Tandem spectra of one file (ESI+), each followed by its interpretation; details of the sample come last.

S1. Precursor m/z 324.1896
S above 25% of base peak	211.1057 [C8H16N2NaO3+] 324.1899 [C14H27N3NaO4+ (precursor)]
M 5-25%	70.0655 [C4H8N+] 72.0810 [C4H10N+] 84.0810 [C5H10N+] 86.0966 [C5H12N+] 154.0843 [C6H13NNaO2+]
W below 5%	72.0420 84.0446 84.9553 86.0532 87.1001 98.0213 99.9466 110.0715 [C5H8N3+] 113.8501 120.0809 [C8H10N+] 129.1025 130.0870 147.1129 152.8960 192.1113 193.0956 199.1417 212.1082 257.7227
Annotation: C14H27N3NaO4+; most likely C14H27N3O4 as [M+Na]+. No structure assigned. tR 160 s.

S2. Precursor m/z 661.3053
S above 25% of base peak	70.0655 [C4H8N+] 72.0811 [C4H10N+] 84.0808 [C5H10N+] 86.0966 [C5H12N+] 129.1023 188.0686 [C9H11NNaO2+] 358.1740 [C17H25N3NaO4+] 398.2058 [C20H29N3NaO4+] 455.2267 497.2379 499.2528 [C24H36N4NaO6+] 661.3063 [C30H46N4NaO11+ (precursor)]
M 5-25%	56.0499 [C3H6N+] 84.0446 [C4H6NO+] 101.0710 [C4H9N2O+] 102.0551 [C4H8NO2+] 104.0528 110.0712 [C5H8N3+] 120.0807 [C8H10N+] 127.0868 [C6H11N2O+] 130.0863 [C6H12NO2+] 136.0754 [C8H10NO+] 138.0524 [C5H9NNaO2+] 147.1128 [C6H15N2O2+] 201.1241 [C9H17N2O3+] 207.1112 [C9H16N2NaO2+] 211.1052 [C8H16N2NaO3+] 253.1159 [C10H18N2NaO4+] 285.1208 301.1532 [C15H22N2NaO3+] 312.1682 [C16H23N3NaO2+] 356.1586 [C17H23N3NaO4+] 400.1844 [C19H27N3NaO5+] 467.2256 541.2645 617.2777 [C28H42N4NaO10+ (loss of C2H4O)]
Annotation: C30H46N4NaO11+; most likely C30H46N4O11 as [M+Na]+. No structure assigned. Likely class: Carboxylic acids and derivatives. tR 173 s.
Possible structures for C30H46N4O11 [M+Na]+ (probability): CC(C)CC(NC(=O)C(NCC(=O)C(O)C(O)C(O)CO)C(C)O)C(=O)NC(Cc1ccccc1)C(=O)N1CCCC1C(=O)O (in silico) (9%) | CC(C)CC(NC(=O)C1CCCN1C(=O)C(NCC(=O)C(O)C(O)C(O)CO)C(C)O)C(=O)NC(Cc1ccccc1)C(=O)O (in silico) (7%) | not listed (84%)

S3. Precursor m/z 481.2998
S above 25% of base peak	86.0965 [C5H12N+] 142.0477 [C4H9NNaO3+] 368.2160 [C16H31N3NaO5+] 481.3002 [C22H42N4NaO6+ (precursor)]
M 5-25%	70.0655 [C4H8N+] 72.0811 [C4H10N+] 84.0809 [C5H10N+] 110.0713 [C5H8N3+] 120.0809 [C8H10N+] 164.0690 [C7H11NNaO2+] 267.1685 [C12H24N2NaO3+] 306.2149 [C15H29N3NaO2+] 324.1884 [C14H27N3NaO4+] 350.2038 369.2202
W below 5%	56.0500 74.0601 84.0444 98.0212 101.0713 102.0553 108.0783 [C5H11NNa+] 115.0868 124.0369 129.1023 130.0859 136.0761 143.1185 147.1123 159.1137 175.1195 187.1445 249.1594 255.1313 322.2102 [C15H29N3NaO3+] 437.2740
Annotation: C22H42N4NaO6+; most likely C22H42N4O6 as [M+Na]+. No structure assigned. Another ion of the same compound would help confirm this. tR 190 s.

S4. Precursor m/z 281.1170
S above 25% of base peak	107.0492 [C7H7O+] 133.0650 [C9H9O+] 187.0755 [C12H11O2+ (loss of C6H6O)] 263.1066 [C18H15O2+ (loss of H2O)] 281.1171 [C18H17O3+ (precursor)]
M 5-25%	145.0648 [C10H9O+] 161.0599 [C10H9O2+] 239.1068 [C16H15O2+ (loss of C2H2O)]
W below 5%	66.8997 70.0653 72.0809 78.0627 79.9401 86.0964 120.0808 121.0284 159.0805 169.0651 175.0755 188.0793 221.0954 235.1121 [C17H15O+ (loss of CH2O2)] 245.0951 254.8783 264.1091
Annotation: Ion formula C18H17O3+; adduct and structure open. tR 189 s.

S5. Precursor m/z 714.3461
S above 25% of base peak	70.0655 [C4H8N+] 86.0966 [C5H12N+] 120.0809 [C8H10N+] 136.0758 [C8H10NO+] 177.1026 [C10H13N2O+] 187.1443 [C9H19N2O2+] 215.1397 [C10H19N2O3+]
M 5-25%	72.0811 [C4H10N+] 74.0604 [C3H8NO+] 84.0809 [C5H10N+] 101.0710 [C4H9N2O+] 110.0714 [C5H8N3+] 129.1022 181.0975 [C9H13N2O2+] 193.0981 [C10H13N2O2+] 199.1078 [C9H15N2O3+] 205.0969 [C11H13N2O2+] 221.0928 [C11H13N2O3+] 280.1300 289.1922 [C17H25N2O2+]
W below 5%	56.0500 [C3H6N+] 84.0446 [C4H6NO+] 87.0555 130.0864 [C6H12NO2+] 133.0608 [C4H9N2O3+] 137.0793 143.1178 147.1125 169.1337 171.1128 188.1469 197.1292 [C10H17N2O2+] 319.1396 337.1507 378.2023 [C19H28N3O5+] 500.2157
Annotation: C34H48N7O10+; most likely C34H47N7O10 as [M+H]+. No structure assigned. Likely class: Polypeptides. tR 183 s.
Possible structures for C34H47N7O10 [M+H]+ (probability): CC(C)CC(NC(=O)C(N)C(C)O)C(=O)NC(Cc1ccc(O)cc1)C(=O)NCC(=O)NC(Cc1ccccc1)C(=O)NC(CC(N)=O)C(=O)O (in silico) (17%) | not listed (83%)

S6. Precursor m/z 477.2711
S above 25% of base peak	116.0707 [C5H10NO2+] 120.0809 [C8H10N+] 187.1443 [C9H19N2O2+] 215.1393 [C10H19N2O3+] 263.1391 [C14H19N2O3+]
M 5-25%	70.0655 [C4H8N+] 72.0811 [C4H10N+] 74.0604 [C3H8NO+] 86.0966 [C5H12N+] 101.0710 [C4H9N2O+]
W below 5%	56.0499 84.0443 84.0809 [C5H10N+] 87.0554 102.0550 110.0713 117.0744 121.0842 129.1024 130.0863 136.0757 142.1231 143.0814 143.1179 169.1340 188.1476 201.1232 216.1427 264.1429 317.1858 362.2088 [C19H28N3O4+]
Annotation: C24H37N4O6+; most likely C24H36N4O6 as [M+H]+. No structure assigned. tR 181 s.
Possible structures for C24H36N4O6 [M+H]+ (probability): CCC(C)C(NC(=O)C(N)C(C)O)C(=O)NC(Cc1ccccc1)C(=O)N1CCCC1C(=O)O (in silico) (19%) | CC(C)CC(NC(=O)C(N)C(C)O)C(=O)NC(Cc1ccccc1)C(=O)N1CCCC1C(=O)O (in silico) (3%) | not listed (78%)

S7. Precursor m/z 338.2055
S above 25% of base peak	225.1213 [C9H18N2NaO3+] 338.2054 [C15H29N3NaO4+ (precursor)]
M 5-25%	70.0655 [C4H8N+] 84.0809 [C5H10N+] 86.0967 [C5H12N+] 154.0839 [C6H13NNaO2+]
W below 5%	69.0702 72.0809 [C4H10N+] 84.0446 [C4H6NO+] 87.0999 89.0828 101.0713 110.0714 [C5H8N3+] 112.0372 [C3H7NNaO2+] 116.0705 120.0809 [C8H10N+] 129.1024 130.0861 136.0756 [C8H10NO+] 143.1184 147.1128 164.0684 [C7H11NNaO2+] 164.2114 173.1286 178.9532 187.1443 202.1661 207.1108 226.1249 320.1905
Annotation: C15H29N3NaO4+; most likely C15H29N3O4 as [M+Na]+. No structure assigned. tR 159 s.

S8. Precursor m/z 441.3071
S above 25% of base peak	70.0655 [C4H8N+] 72.0811 [C4H10N+] 86.0966 [C5H12N+] 116.0707 [C5H10NO2+] 185.1651 [C10H21N2O+] 213.1600 [C11H21N2O2+] 229.1549 [C11H21N2O3+]
M 5-25%	84.0446 [C4H6NO+] 84.0808 [C5H10N+] 110.0714 [C5H8N3+] 120.0807 [C8H10N+] 129.1027 136.0757 [C8H10NO+] 183.1494 [C10H19N2O+] 211.1441 [C11H19N2O2+] 326.2427
W below 5%	55.0546 56.0500 69.0704 87.1000 88.0392 101.0708 102.0552 120.0444 130.0864 [C6H12NO2+] 143.1178 147.1134 169.1335 [C9H17N2O+] 184.0735 197.1278 199.1801 200.1395 214.1632 226.1995 327.0582 363.0760
Annotation: C22H41N4O5+; most likely C22H40N4O5 as [M+H]+. No structure assigned. tR 184 s.

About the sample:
Species: Mus musculus
MS platform: Q Exactive
Method: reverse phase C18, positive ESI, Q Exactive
Extract: methanol-water (1:1)
Project: ABX 3D Mouse Plates 1-16
Tags: 3DMouse
